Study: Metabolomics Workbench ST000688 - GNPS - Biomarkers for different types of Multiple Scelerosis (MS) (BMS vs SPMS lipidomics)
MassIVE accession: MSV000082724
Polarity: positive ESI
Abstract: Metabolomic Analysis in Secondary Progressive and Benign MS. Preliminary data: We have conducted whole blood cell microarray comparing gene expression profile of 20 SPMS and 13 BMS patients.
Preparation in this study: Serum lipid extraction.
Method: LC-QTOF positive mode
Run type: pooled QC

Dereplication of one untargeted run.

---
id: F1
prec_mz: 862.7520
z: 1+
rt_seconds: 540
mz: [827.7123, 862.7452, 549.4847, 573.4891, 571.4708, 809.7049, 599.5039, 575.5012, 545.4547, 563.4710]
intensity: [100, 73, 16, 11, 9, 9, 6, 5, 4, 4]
Fragment formulas: 827.7123 C53H95O6+, 809.7049 C53H93O5+, 573.4891 C37H65O4+, 549.4847 C35H65O4+. Likely formula C53H96O7 ([M+NH4]+, ion C53H100NO7+). (p = 0.91)

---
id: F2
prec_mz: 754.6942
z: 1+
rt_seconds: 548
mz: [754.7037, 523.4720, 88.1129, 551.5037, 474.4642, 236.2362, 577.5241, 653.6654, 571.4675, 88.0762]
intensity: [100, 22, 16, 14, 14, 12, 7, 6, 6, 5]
Fragment formulas: 551.5037 C35H67O4+, 523.4720 C33H63O4+. Ion formula C46H92NO6+; adduct and structure open. (p = 0.91)

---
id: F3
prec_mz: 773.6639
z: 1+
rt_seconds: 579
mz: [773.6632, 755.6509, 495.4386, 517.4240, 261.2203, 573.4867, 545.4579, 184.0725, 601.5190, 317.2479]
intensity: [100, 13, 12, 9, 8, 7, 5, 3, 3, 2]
Fragments: 755.6509 C49H87O5+, 517.4240 C33H57O4+, 495.4386 C31H59O4+, 261.2203 C18H29O+. Likely formula C49H88O6 ([M+H]+, ion C49H89O6+). (p = 0.99)
